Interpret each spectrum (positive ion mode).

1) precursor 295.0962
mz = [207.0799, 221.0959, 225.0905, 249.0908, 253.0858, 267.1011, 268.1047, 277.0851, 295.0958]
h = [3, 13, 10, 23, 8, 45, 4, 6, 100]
assignment = ["C15H11O+ (C3H4O3 lost)", "C16H13O+ (C2H2O3 lost)", "C15H13O2+ (C3H2O2 lost)", "C17H13O2+ (CH2O2 lost)", "C16H13O3+ (C2H2O lost)", "C17H15O3+ (CO lost)", "", "C18H13O3+ (H2O lost)", "C18H15O4+ precursor"]
Call: The ion is C18H15O4+. Eluted at 203 s.

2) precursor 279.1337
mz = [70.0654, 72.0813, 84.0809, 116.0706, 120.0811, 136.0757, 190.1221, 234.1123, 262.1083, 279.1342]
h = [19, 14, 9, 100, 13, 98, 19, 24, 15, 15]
assignment = ["C4H8N+ pyrrolinium (proline/pyrrolidine immonium)", "C4H10N+", "C5H10N+", "C5H10NO2+ from *N1CCCC1C(=O)O", "C8H10N+ phenylalanine immonium", "C8H10NO+ tyrosine immonium", "", "C13H16NO3+ (CH3NO lost)", "C14H16NO4+ (NH3 lost)", "C14H19N2O4+ precursor"]
Call: [M+H]+ of tyrosyl-proline (C14H18N2O4); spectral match. NC(Cc1ccc(O)cc1)C(=O)N1CCCC1C(=O)O. Eluted at 37 s.

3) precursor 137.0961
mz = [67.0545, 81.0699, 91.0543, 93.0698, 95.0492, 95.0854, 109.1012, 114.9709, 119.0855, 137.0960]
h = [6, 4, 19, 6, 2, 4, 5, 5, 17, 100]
assignment = ["C5H7+ (C4H6O lost)", "C6H9+ (C3H4O lost)", "C7H7+ (C2H6O lost)", "C7H9+ (C2H4O lost)", "C6H7O+ (C3H6 lost)", "C7H11+ (C2H2O lost)", "C8H13+ (CO lost)", "", "C9H11+ (H2O lost)", "C9H13O+ precursor"]
Call: The ion is C9H13O+. Eluted at 165 s.

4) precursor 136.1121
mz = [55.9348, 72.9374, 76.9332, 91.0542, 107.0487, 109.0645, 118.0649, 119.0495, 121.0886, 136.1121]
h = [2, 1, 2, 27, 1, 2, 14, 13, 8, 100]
assignment = ["", "", "", "C7H7+ (C2H7N lost)", "", "", "", "", "C8H11N+•", "C9H14N+ precursor"]
Call: The ion is C9H14N+. Eluted at 38 s.

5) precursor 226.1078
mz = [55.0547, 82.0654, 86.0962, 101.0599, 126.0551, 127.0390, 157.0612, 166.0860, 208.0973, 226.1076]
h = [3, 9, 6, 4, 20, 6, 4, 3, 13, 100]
assignment = ["C4H7+", "C5H8N+", "C5H12N+", "C5H9O2+", "C6H8NO2+", "C6H7O3+ (C5H9NO lost)", "", "C9H12NO2+ (C2H4O2 lost)", "C11H14NO3+ (H2O lost)", "C11H16NO4+ precursor"]
Call: The ion is C11H16NO4+. Eluted at 35 s.

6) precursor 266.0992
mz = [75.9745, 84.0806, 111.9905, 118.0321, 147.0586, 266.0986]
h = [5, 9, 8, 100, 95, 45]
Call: No annotation. Eluted at 153 s.

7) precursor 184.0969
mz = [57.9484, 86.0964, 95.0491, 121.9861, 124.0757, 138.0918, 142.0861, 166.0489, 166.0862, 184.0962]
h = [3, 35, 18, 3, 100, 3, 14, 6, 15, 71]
assignment = ["", "C5H12N+ (C4H2O3 lost)", "C6H7O+ (C3H7NO2 lost)", "", "C7H10NO+ (C2H4O2 lost)", "", "C7H12NO2+ (C2H2O lost)", "", "C9H12NO2+ (H2O lost)", "C9H14NO3+ precursor"]
Call: The ion is C9H14NO3+. Eluted at 34 s.

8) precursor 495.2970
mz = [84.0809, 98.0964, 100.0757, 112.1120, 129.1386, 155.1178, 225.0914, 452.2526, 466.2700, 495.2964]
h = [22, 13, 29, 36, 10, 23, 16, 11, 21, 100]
assignment = ["C5H10N+", "C6H12N+", "C5H10NO+", "C7H14N+", "C7H17N2+", "C8H15N2O+", "C15H13O2+", "C26H34N3O4+ (C2H5N lost)", "C27H36N3O4+ (CH3N lost)", "C28H39N4O4+ precursor"]
Call: Likely formula C28H38N4O4 ([M+H]+, ion C28H39N4O4+). Eluted at 147 s.
Structure candidates for C28H38N4O4 [M+H]+, most likely first: 0.13 O=C1CC2NCCCNCCCCN(CCCN1)C(=O)CCc1ccc(O)c(c1)Oc1ccc2cc1 (in silico); 0.03 O=C1CC(c2ccc(O)cc2)NCCCNCCCCN(C(=O)C=Cc2ccc(O)cc2)CCCN1; 0.84 something else

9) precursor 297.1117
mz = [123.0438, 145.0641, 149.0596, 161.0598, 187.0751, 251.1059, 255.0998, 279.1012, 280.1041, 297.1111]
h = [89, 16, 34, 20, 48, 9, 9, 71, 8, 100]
assignment = ["C7H7O2+", "C10H9O+", "C9H9O2+", "C10H9O2+", "C12H11O2+", "C17H15O2+ (CH2O2 lost)", "", "C18H15O3+ (H2O lost)", "", "C18H17O4+ precursor"]
Call: The ion is C18H17O4+. Eluted at 160 s.

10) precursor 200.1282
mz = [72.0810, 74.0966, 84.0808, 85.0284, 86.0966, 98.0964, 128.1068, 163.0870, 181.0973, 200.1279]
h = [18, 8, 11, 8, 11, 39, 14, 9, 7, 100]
assignment = ["C4H10N+", "C4H12N+", "C5H10N+", "C4H5O2+", "C5H12N+", "C6H12N+", "C7H14NO+ (C3H4O2 lost)", "", "", "C10H18NO3+ precursor"]
Call: The ion is C10H18NO3+. Eluted at 24 s.

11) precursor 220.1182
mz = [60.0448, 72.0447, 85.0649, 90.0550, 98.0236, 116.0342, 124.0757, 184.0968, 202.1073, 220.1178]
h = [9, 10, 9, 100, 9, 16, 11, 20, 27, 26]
assignment = ["", "C3H6NO+", "C5H9O+", "C3H8NO2+", "C4H4NO2+", "C4H6NO3+ from *C(=O)NCCC(=O)O", "C7H10NO+ (C2H8O4 lost)", "C9H14NO3+ (2 H2O lost)", "C9H16NO4+ (H2O lost)", "C9H18NO5+ precursor"]
Call: [M+H]+ of pantothenic acid (C9H17NO5); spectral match. CC(C)(CO)C(O)C(=O)NCCC(=O)O. Eluted at 32 s.

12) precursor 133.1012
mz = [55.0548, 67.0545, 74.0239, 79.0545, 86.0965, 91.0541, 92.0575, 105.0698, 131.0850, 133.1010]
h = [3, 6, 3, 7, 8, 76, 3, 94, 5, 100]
assignment = ["", "C5H7+ (C5H6 lost)", "", "C6H7+ (C4H6 lost)", "", "C7H7+ (C3H6 lost)", "", "C8H9+ (C2H4 lost)", "", "C10H13+ precursor"]
Call: The ion is C10H13+. Eluted at 165 s.

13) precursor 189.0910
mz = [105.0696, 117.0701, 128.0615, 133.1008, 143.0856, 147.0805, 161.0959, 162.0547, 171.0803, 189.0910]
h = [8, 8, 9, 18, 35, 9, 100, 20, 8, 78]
assignment = ["C8H9+ (C4H4O2 lost)", "C9H9+ (C3H4O2 lost)", "", "C10H13+ (C2O2 lost)", "C11H11+ (CH2O2 lost)", "C10H11O+ (C2H2O lost)", "C11H13O+ (CO lost)", "", "C12H11O+ (H2O lost)", "C12H13O2+ precursor"]
Call: The ion is C12H13O2+. Eluted at 164 s.

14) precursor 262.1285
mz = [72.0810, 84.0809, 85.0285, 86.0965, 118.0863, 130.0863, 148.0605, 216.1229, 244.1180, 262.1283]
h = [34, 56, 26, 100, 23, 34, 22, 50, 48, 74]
assignment = ["C4H10N+", "C5H10N+", "C4H5O2+", "C5H12N+", "C5H12NO2+", "C6H12NO2+", "C5H10NO4+", "C10H18NO4+ (CH2O2 lost)", "C11H18NO5+ (H2O lost)", "C11H20NO6+ precursor"]
Call: The ion is C11H20NO6+. Likely class: Carboxylic acids and derivatives. Eluted at 22 s.
Structure candidates for C11H21NO7 [M+H-H2O]+, most likely first: 0.09 CC(C)C(NCC(=O)C(O)C(O)C(O)CO)C(=O)O; 0.04 N-(1-Deoxy-1-fructosyl)valine, CC(C)C(NCC1(O)OC(CO)C(O)C1O)C(=O)O; 0.87 something else

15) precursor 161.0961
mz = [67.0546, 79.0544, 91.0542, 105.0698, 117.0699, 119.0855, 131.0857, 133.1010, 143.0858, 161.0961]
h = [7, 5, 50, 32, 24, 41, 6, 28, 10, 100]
assignment = ["C5H7+ (C6H6O lost)", "C6H7+ (C5H6O lost)", "C7H7+ (C4H6O lost)", "C8H9+ (C3H4O lost)", "C9H9+ (C2H4O lost)", "C9H11+ (C2H2O lost)", "C10H11+ (CH2O lost)", "C10H13+ (CO lost)", "C11H11+ (H2O lost)", "C11H13O+ precursor"]
Call: The ion is C11H13O+. Eluted at 164 s.

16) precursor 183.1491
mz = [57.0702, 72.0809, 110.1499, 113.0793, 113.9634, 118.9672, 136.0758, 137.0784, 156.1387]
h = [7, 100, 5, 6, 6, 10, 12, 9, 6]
assignment = ["C4H9+", "C4H10N+", "", "", "", "", "", "", "C9H18NO+ (HCN lost)"]
Call: The ion is C10H19N2O+. Eluted at 200 s.

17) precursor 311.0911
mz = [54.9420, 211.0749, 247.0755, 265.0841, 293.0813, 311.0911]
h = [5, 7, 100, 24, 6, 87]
assignment = ["", "C14H11O2+", "C17H11O2+ (CH2O2 + H2O lost)", "", "C18H13O4+ (H2O lost)", "C18H15O5+ precursor"]
Call: The ion is C18H15O5+. Eluted at 191 s.

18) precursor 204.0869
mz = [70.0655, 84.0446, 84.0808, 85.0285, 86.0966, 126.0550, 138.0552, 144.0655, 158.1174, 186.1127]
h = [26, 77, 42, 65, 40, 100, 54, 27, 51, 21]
assignment = ["C4H8N+", "C4H6NO+", "C5H10N+", "C4H5O2+", "C5H12N+", "C6H8NO2+ (C2H6O3 lost)", "C7H8NO2+ (CH6O3 lost)", "C6H10NO3+ (C2H4O2 lost)", "", ""]
Call: The ion is C8H14NO5+. Likely class: Organooxygen compounds. Eluted at 26 s.

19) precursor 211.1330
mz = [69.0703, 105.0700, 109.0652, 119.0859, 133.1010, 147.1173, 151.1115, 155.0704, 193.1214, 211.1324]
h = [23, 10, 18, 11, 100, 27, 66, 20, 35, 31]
assignment = ["C5H9+ from *CC=CCC", "C8H9+", "C7H9O+", "", "C10H13+ (C2H6O3 lost)", "C11H15+ (CH2O2 + H2O lost)", "C10H15O+ from *C1CCC(=O)C1CC=CCC", "C8H11O3+ from *CC1C(=O)CCC1CC(=O)O", "C12H17O2+ (H2O lost)", "C12H19O3+ precursor"]
Call: Jasmonic acid, C12H18O3, [M+H]+, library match (level 2). SMILES CCC=CCC1C(=O)CCC1CC(=O)O. Class: Lipids and lipid-like molecules / Fatty Acyls. Eluted at 162 s.

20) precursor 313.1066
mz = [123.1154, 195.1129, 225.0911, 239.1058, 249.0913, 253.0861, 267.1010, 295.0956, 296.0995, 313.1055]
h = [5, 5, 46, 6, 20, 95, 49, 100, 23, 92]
assignment = ["", "", "C15H13O2+ (C3H4O3 lost)", "C16H15O2+ (C2H2O3 lost)", "C17H13O2+ (CH2O2 + H2O lost)", "C16H13O3+ (C2H4O2 lost)", "C17H15O3+ (CH2O2 lost)", "C18H15O4+ (H2O lost)", "", "C18H17O5+ precursor"]
Call: Likely formula C18H16O5 ([M+H]+, ion C18H17O5+). Eluted at 203 s.

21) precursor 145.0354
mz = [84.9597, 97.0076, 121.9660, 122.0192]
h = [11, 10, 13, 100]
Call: Unknown. Eluted at 121 s.

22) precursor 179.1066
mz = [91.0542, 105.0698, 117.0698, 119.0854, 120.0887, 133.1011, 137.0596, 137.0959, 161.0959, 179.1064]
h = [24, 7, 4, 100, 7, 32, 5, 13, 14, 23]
assignment = ["C7H7+ (C4H8O2 lost)", "C8H9+ (C3H6O2 lost)", "C9H9+ (C2H6O2 lost)", "C9H11+ (C2H4O2 lost)", "", "C10H13+ (CH2O2 lost)", "C8H9O2+ (C3H6 lost)", "C9H13O+ (C2H2O lost)", "C11H13O+ (H2O lost)", "C11H15O2+ precursor"]
Call: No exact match. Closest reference: 3-hydroxy-4,6-nonadienoic acid, CCC=CC=CC(O)CC(=O)O ([M+H-H2O]+ 153.0910), shifted by +26.0157 (+C2H2). Ion formula C11H15O2+. Most simply C2H2 more (two carbons and a double bond), position undetermined. Treat the relationship as a lead only. Eluted at 163 s.

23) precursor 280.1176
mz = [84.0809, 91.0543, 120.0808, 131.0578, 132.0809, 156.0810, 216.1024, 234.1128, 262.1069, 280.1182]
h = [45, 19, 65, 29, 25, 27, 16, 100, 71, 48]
assignment = ["C5H10N+", "C7H7+", "C8H10N+", "", "C9H10N+", "C11H10N+", "C13H14NO2+ (CH2O2 + H2O lost)", "C13H16NO3+ (CH2O2 lost)", "C14H16NO4+ (H2O lost)", "C14H18NO5+ precursor"]
Call: The ion is C14H18NO5+. Likely class: Carboxylic acids and derivatives. Eluted at 32 s.
Structure candidates for C14H19NO6 [M+H-H2O]+, most likely first: 0.27 O=C(O)C(Cc1ccccc1)NCC(=O)C(O)C(O)CO; 0.11 O=C(O)C(Cc1ccccc1)NCC1(O)OCC(O)C1O; 0.62 something else

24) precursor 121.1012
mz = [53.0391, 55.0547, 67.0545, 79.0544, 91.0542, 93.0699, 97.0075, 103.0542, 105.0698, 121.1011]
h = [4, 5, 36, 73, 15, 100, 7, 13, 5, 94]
assignment = ["C4H5+ (C5H8 lost)", "C4H7+ (C5H6 lost)", "C5H7+ (C4H6 lost)", "C6H7+ (C3H6 lost)", "C7H7+ (C2H6 lost)", "C7H9+ (C2H4 lost)", "", "", "C8H9+ (CH4 lost)", "C9H13+ precursor"]
Call: The ion is C9H13+. Eluted at 159 s.

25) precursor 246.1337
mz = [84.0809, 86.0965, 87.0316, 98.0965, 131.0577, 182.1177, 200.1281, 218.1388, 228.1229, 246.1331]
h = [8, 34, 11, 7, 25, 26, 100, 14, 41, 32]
assignment = ["C5H10N+", "C5H12N+", "", "C6H12N+", "", "C10H16NO2+ (CH2O2 + H2O lost)", "C10H18NO3+ (CH2O2 lost)", "C10H20NO4+ (CO lost)", "C11H18NO4+ (H2O lost)", "C11H20NO5+ precursor"]
Call: The ion is C11H20NO5+. Likely class: Carboxylic acids and derivatives. Eluted at 23 s.

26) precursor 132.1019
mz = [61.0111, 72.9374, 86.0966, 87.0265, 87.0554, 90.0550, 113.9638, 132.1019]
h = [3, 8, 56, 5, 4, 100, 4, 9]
assignment = ["", "", "C5H12N+ (CH2O2 lost)", "", "", "C3H8NO2+ (C3H6 lost)", "", "C6H14NO2+ precursor"]
Call: Likely formula C6H13NO2 ([M+H]+, ion C6H14NO2+). Likely class: Carboxylic acids and derivatives. Eluted at 23 s.
Structure candidates for C6H13NO2 [M+H]+, most likely first: 0.05 2-(propan-2-ylamino)propanoic acid, CC(C)NC(C)C(=O)O; 0.05 Leucine, CC(C)CC(N)C(=O)O; 0.90 something else

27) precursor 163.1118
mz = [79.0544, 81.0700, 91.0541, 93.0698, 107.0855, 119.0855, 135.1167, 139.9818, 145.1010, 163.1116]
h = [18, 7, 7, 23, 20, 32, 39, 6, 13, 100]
assignment = ["C6H7+ (C5H8O lost)", "C6H9+ (C5H6O lost)", "C7H7+ (C4H8O lost)", "C7H9+ (C4H6O lost)", "C8H11+ (C3H4O lost)", "C9H11+ (C2H4O lost)", "C10H15+ (CO lost)", "", "C11H13+ (H2O lost)", "C11H15O+ precursor"]
Call: The ion is C11H15O+. Eluted at 159 s.

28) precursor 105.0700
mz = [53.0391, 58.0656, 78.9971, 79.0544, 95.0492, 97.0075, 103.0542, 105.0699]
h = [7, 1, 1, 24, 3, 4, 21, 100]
assignment = ["C4H5+ (C4H4 lost)", "", "", "C6H7+ (C2H2 lost)", "", "", "", "C8H9+ precursor"]
Call: The ion is C8H9+. Eluted at 39 s.

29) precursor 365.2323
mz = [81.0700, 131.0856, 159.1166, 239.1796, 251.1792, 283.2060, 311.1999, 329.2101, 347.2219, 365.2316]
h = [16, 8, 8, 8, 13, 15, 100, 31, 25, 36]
assignment = ["C6H9+", "C10H11+", "C12H15+", "C18H23+", "C19H23+", "C20H27O+ (CH6O4 lost)", "C21H27O2+ (3 H2O lost)", "C21H29O3+ (2 H2O lost)", "C21H31O4+ (H2O lost)", "C21H33O5+ precursor"]
Call: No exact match. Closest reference: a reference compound, CC(CCC(=O)O)C1CCC2C3C(=O)C(O)C4CC(O)CCC4(C)C3CCC12C ([M+H]+ 407.2792), shifted by -42.0470 (-C3H6). Formula C21H32O5, [M+H]+. Treat the relationship as a lead only. Eluted at 182 s.

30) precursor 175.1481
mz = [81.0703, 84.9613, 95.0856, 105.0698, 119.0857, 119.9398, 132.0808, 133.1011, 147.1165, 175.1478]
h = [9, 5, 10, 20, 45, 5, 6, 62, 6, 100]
assignment = ["C6H9+ (C7H10 lost)", "", "C7H11+ (C6H8 lost)", "C8H9+ (C5H10 lost)", "C9H11+ (C4H8 lost)", "", "", "C10H13+ (C3H6 lost)", "C11H15+ (C2H4 lost)", "C13H19+ precursor"]
Call: The ion is C13H19+. Eluted at 157 s.
Structure candidates for C13H20O [M+H-H2O]+, most likely first: 0.12 2,5,5-trimethyl-1,3,6,7-tetrahydronaphthalen-2-ol, CC1(O)CC=C2C(=CCCC2(C)C)C1; 0.03 CC1=CC2=CC(O)CC(C)(C)C2CC1 (in silico); 0.85 something else

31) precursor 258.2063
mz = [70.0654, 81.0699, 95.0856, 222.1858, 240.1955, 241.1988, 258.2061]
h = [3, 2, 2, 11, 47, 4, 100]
assignment = ["C4H8N+", "C6H9+", "", "C14H24NO+ (2 H2O lost)", "C14H26NO2+ (H2O lost)", "", "C14H28NO3+ precursor"]
Call: Likely formula C14H27NO3 ([M+H]+, ion C14H28NO3+). Eluted at 158 s.
Structure candidates for C14H27NO3 [M+H]+, most likely first: 0.21 CC1NC(CCCCCCCC(=O)O)CCC1O; 0.79 something else

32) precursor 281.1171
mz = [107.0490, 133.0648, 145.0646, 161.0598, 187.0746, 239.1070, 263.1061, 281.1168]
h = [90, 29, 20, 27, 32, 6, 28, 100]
assignment = ["C7H7O+", "C9H9O+", "C10H9O+", "C10H9O2+", "C12H11O2+ (C6H6O lost)", "C16H15O2+ (C2H2O lost)", "C18H15O2+ (H2O lost)", "C18H17O3+ precursor"]
Call: The ion is C18H17O3+. Eluted at 194 s.

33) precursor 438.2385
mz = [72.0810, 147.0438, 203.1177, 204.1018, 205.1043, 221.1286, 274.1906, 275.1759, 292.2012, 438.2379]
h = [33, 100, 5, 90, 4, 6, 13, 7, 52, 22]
assignment = ["C4H10N+", "C9H7O2+", "C12H15N2O+", "C12H14NO2+", "", "C12H17N2O2+", "C16H24N3O+", "C16H23N2O2+", "C16H26N3O2+", "C25H32N3O4+ precursor"]
Call: C25H31N3O4, [M+H]+: Dicoumaroyl Spermidine or an isomer (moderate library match). O=C(C=Cc1ccc(O)cc1)NCCCCNCCCNC(=O)C=Cc1ccc(O)cc1. Eluted at 182 s.

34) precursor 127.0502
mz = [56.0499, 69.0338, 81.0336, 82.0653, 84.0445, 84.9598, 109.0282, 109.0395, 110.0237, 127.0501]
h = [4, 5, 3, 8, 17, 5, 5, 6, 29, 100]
assignment = ["C3H6N+ (C2HNO2 lost)", "", "", "", "C4H6NO+ (HNCO lost)", "", "", "C5H5N2O+ (H2O lost)", "C5H4NO2+ (NH3 lost)", "C5H7N2O2+ precursor"]
Call: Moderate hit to Thymine, Cc1cnc(O)nc1O; C5H6N2O2 as [M+H]+. The formula is firmer than the structure. Eluted at 30 s.

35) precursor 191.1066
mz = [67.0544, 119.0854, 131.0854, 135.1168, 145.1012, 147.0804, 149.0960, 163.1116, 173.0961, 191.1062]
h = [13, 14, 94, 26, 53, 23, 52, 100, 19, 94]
assignment = ["C5H7+", "C9H11+ (C3H4O2 lost)", "C10H11+ (C2H4O2 lost)", "C10H15+ (C2O2 lost)", "C11H13+ (CH2O2 lost)", "C10H11O+ (C2H4O lost)", "C10H13O+ (C2H2O lost)", "C11H15O+ (CO lost)", "C12H13O+ (H2O lost)", "C12H15O2+ precursor"]
Call: The ion is C12H15O2+. Eluted at 159 s.

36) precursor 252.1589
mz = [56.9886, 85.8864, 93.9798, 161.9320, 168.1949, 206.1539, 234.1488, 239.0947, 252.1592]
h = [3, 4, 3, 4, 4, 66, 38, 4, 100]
assignment = ["", "", "", "", "", "C13H20NO+ (CH2O2 lost)", "C14H20NO2+ (H2O lost)", "", "C14H22NO3+ precursor"]
Call: The ion is C14H22NO3+. Eluted at 182 s.

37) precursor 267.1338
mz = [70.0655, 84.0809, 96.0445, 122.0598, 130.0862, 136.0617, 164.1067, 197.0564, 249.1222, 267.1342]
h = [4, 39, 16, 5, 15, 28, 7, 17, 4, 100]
assignment = ["C4H8N+", "C5H10N+", "C5H6NO+", "C7H8NO+", "C6H12NO2+", "", "C10H14NO+", "C8H9N2O4+ (C5H10 lost)", "C13H17N2O3+ (H2O lost)", "C13H19N2O4+ precursor"]
Call: The ion is C13H19N2O4+. Another ion of the same compound would help confirm this. Eluted at 25 s.

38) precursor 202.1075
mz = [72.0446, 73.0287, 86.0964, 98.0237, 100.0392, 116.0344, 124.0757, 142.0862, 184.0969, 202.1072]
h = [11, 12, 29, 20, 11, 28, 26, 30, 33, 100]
assignment = ["C3H6NO+", "C3H5O2+", "C5H12N+", "C4H4NO2+", "C4H6NO2+", "C4H6NO3+ (C5H10O lost)", "C7H10NO+ (C2H6O3 lost)", "C7H12NO2+ (C2H4O2 lost)", "C9H14NO3+ (H2O lost)", "C9H16NO4+ precursor"]
Call: The ion is C9H16NO4+. Likely class: Organooxygen compounds. Eluted at 33 s.

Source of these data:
Species: Rattus norvegicus
Mass spectrometer: Q Exactive
Study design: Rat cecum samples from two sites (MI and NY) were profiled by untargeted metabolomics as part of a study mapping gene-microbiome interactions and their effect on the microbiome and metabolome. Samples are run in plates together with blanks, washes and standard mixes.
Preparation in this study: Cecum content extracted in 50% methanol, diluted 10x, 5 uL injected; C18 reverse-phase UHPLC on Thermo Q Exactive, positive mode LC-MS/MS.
This injection: material: cecum; extract: 50% MeOH; method: C18 reverse phase, positive mode, Q Exactive; setting: site MI
Title: CMI - SEED - Cecum Metabolomics
Accession: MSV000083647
